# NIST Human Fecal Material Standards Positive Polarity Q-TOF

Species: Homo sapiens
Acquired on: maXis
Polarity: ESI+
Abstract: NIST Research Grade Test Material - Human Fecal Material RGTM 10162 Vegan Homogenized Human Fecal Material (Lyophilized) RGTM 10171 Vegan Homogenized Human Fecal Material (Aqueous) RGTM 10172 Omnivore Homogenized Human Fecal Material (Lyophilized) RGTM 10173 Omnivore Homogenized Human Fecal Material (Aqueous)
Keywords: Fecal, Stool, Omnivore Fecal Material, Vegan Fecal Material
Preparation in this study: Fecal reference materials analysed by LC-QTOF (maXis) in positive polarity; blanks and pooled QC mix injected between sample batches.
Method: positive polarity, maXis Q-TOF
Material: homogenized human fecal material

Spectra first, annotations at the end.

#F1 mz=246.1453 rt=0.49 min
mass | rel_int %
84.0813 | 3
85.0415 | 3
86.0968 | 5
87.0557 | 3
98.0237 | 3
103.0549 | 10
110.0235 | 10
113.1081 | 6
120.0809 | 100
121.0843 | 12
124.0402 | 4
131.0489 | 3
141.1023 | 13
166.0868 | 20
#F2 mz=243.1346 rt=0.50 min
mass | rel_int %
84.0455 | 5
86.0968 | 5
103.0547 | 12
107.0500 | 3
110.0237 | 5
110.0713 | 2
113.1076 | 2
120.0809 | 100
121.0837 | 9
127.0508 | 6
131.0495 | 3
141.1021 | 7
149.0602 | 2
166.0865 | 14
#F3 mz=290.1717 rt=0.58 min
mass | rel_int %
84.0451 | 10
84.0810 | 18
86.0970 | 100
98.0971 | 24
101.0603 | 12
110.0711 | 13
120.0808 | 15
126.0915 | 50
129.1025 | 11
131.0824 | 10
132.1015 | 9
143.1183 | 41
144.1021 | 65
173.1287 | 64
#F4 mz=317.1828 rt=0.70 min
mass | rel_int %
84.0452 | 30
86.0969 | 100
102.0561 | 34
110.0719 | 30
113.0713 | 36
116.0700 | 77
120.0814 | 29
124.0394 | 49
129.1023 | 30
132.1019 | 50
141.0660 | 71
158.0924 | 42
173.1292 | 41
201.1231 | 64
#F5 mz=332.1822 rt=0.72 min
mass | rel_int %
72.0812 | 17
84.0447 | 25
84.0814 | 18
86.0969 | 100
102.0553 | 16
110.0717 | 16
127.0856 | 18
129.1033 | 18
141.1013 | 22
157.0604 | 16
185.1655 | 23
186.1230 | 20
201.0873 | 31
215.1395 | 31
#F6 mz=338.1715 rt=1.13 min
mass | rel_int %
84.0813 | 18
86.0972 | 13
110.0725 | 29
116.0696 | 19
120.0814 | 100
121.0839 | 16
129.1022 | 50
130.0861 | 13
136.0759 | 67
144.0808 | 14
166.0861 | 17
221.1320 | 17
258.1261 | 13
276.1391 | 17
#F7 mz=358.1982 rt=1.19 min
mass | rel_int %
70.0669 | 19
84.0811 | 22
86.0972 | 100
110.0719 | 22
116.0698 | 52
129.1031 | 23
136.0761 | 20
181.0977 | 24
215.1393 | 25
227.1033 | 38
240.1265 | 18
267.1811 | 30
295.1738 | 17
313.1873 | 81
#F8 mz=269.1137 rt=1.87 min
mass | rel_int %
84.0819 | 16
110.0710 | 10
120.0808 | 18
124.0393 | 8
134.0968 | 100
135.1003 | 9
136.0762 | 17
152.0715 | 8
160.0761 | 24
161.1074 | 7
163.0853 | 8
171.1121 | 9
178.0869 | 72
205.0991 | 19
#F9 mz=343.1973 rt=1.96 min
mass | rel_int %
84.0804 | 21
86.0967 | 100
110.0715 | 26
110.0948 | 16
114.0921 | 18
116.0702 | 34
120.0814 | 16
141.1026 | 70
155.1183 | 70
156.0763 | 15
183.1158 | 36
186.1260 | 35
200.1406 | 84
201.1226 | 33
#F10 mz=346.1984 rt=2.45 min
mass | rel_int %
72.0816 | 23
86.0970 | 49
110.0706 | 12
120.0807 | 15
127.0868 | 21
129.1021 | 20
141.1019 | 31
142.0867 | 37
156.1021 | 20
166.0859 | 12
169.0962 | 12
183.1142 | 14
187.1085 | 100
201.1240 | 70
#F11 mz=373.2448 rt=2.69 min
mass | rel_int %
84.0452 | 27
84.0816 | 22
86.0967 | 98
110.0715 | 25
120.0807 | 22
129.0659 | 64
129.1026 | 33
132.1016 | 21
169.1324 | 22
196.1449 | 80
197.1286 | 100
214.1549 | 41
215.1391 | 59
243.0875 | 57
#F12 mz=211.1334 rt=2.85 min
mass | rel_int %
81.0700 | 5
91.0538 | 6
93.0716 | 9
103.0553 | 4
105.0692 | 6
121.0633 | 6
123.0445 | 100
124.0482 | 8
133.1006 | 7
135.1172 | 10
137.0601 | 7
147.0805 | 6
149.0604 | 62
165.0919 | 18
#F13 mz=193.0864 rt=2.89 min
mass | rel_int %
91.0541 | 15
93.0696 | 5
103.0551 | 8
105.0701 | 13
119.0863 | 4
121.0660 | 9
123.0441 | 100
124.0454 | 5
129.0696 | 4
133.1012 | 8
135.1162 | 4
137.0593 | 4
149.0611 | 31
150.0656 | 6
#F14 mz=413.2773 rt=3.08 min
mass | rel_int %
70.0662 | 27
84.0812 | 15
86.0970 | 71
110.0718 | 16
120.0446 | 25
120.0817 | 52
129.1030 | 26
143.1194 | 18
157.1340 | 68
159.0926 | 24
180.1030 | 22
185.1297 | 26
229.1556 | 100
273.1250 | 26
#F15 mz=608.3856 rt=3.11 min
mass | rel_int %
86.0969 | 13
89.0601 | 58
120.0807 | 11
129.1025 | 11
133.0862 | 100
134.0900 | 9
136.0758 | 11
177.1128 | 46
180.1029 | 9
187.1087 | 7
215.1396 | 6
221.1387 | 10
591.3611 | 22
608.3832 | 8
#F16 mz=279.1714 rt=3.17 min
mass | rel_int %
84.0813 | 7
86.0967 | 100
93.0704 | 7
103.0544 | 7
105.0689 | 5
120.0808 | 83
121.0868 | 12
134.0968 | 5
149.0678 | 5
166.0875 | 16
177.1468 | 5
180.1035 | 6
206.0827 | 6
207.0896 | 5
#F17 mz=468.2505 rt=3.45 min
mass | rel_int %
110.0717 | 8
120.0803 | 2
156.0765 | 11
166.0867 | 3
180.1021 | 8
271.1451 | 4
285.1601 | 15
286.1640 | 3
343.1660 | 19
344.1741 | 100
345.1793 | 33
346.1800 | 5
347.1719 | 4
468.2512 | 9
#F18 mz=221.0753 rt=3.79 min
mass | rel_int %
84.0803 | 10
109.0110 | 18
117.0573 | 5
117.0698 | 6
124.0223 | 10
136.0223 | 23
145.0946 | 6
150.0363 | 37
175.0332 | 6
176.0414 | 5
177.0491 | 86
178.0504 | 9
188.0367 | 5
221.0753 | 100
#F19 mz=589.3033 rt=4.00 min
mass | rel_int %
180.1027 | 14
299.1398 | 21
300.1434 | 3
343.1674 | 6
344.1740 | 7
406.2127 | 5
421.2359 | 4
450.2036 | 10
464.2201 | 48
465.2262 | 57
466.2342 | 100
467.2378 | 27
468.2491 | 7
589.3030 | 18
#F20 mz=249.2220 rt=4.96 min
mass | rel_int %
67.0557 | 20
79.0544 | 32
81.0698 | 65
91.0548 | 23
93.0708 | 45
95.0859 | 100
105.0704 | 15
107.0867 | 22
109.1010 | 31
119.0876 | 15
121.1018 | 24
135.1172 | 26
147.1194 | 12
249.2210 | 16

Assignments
F1 (246.1453): Likely formula C10H19N3O4 ([M+H]+, ion C10H20N3O4+). Class: Carboxylic acids and derivatives.
Candidates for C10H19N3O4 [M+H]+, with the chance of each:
- Asn-Leu, CC(C)CC(NC(=O)C(N)CC(N)=O)C(=O)O, p=0.27
- other, p=0.73
F2 (243.1346): Assigned ions: 166.0865 C9H12NO2+, 141.1021 C7H13N2O+, 127.0508 C5H7N2O2+, 103.0547 C8H7+. Ion formula C11H19N2O4+; adduct and structure open. Class: Carboxylic acids and derivatives.
F3 (290.1717): Likely formula C12H23N3O5 ([M+H]+, ion C12H24N3O5+).
F4 (317.1828): Likely formula C13H24N4O5 ([M+H]+, ion C13H25N4O5+).
F5 (332.1822): Assigned ions: 215.1395 C10H19N2O3+, 201.0873 C8H13N2O4+, 186.1230 C8H16N3O2+, 185.1655 C10H21N2O+, 86.0969 C5H12N+, 84.0447 C4H6NO+. Likely formula C14H25N3O6 ([M+H]+, ion C14H26N3O6+).
Candidates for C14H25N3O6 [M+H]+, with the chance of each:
- Ile-Glu-Ala, CCC(C)C(N)C(=O)NC(CCC(=O)O)C(=O)NC(C)C(=O)O, p=0.04
- Glu-Ala-Leu, CC(C)CC(NC(=O)C(C)NC(=O)C(N)CCC(=O)O)C(=O)O, p=0.04
- Glu-Ala-Ile, CCC(C)C(NC(=O)C(C)NC(=O)C(N)CCC(=O)O)C(=O)O, p=0.03
- other, p=0.89
F6 (338.1715): Peaks explained: 166.0861 C9H12NO2+, 144.0808 C10H10N+, 136.0759 C8H10NO+, 129.1022 C6H13N2O+, 86.0972 C5H12N+, 84.0813 C5H10N+. Likely formula C16H23N3O5 ([M+H]+, ion C16H24N3O5+).
F7 (358.1982): Likely formula C16H27N3O6 ([M+H]+, ion C16H28N3O6+).
F8 (269.1137): Main product ions: 178.0869 C10H12NO2+, 134.0968 C9H12N+. Ion formula C12H17N2O5+; adduct and structure open. Class: Carboxylic acids and derivatives.
F9 (343.1973): Assigned ions: 155.1183 C8H15N2O+, 141.1026 C7H13N2O+, 86.0967 C5H12N+. Likely formula C15H26N4O5 ([M+H]+, ion C15H27N4O5+). Class: Carboxylic acids and derivatives.
Candidates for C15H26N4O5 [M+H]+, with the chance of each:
- Asn-Ile-Pro, CCC(C)C(NC(=O)C(N)CC(N)=O)C(=O)N1CCCC1C(=O)O, p=0.14
- Asn-Leu-Pro, CC(C)CC(NC(=O)C(N)CC(N)=O)C(=O)N1CCCC1C(=O)O, p=0.04
- other, p=0.82
F10 (346.1984): Likely formula C15H27N3O6 ([M+H]+, ion C15H28N3O6+). Class: Polypeptides.
F11 (373.2448): Main product ions: 197.1286 C10H17N2O2+, 86.0967 C5H12N+. Likely formula C17H32N4O5 ([M+H]+, ion C17H33N4O5+).
F12 (211.1334): Fragment formulas: 165.0919 C10H13O2+, 149.0604 C9H9O2+, 137.0601 C8H9O2+, 135.1172 C10H15+, 133.1006 C10H13+, 123.0445 C7H7O2+. Likely formula C12H18O3 ([M+H]+, ion C12H19O3+).
F13 (193.0864): Ion formula C11H13O3+; adduct and structure open.
F14 (413.2773): Likely formula C20H36N4O5 ([M+H]+, ion C20H37N4O5+). Class: Polypeptides.
F15 (608.3856): Fragments: 177.1128 C8H17O4+, 133.0862 C6H13O3+, 89.0601 C4H9O2+. Ion formula C26H58NO14+; adduct and structure open. Class: Organooxygen compounds.
F16 (279.1714): Assigned ions: 166.0875 C9H12NO2+, 86.0967 C5H12N+, 84.0813 C5H10N+. Tentative: H-Leu-Phe-OH (C15H22N2O3, [M+H]+), OC(=O)C(Cc1ccccc1)NC(=O)C(N)CC(C)C, or a close isomer.
F17 (468.2505): Ion formula C26H34N3O5+; adduct and structure open. Possibly formed in the source.
F18 (221.0753): Level 2: 2-(4-Morpholinyl)benzothiazole | C11H12N2OS | [M+H]+ | c1ccc2sc(N3CCOCC3)nc2c1
F19 (589.3033): Peaks explained: 466.2342 C26H32N3O5+, 299.1398 C17H19N2O3+, 180.1027 C10H14NO2+. Likely formula C33H40N4O6 ([M+H]+, ion C33H41N4O6+). Class: Tetrapyrroles and derivatives.
Candidates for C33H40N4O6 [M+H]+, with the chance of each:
- C=CC1=C(C)C(CC2=NC(=Cc3[nH]c(CC4NC(=O)C(C)=C4CC)c(C)c3CCC(=O)O)C(CCC(=O)O)=C2C)NC1=O, p=0.30
- other, p=0.70
F20 (249.2220): Main product ions: 95.0859 C7H11+, 93.0708 C7H9+, 81.0698 C6H9+. Ion formula C17H29O+; adduct and structure open.
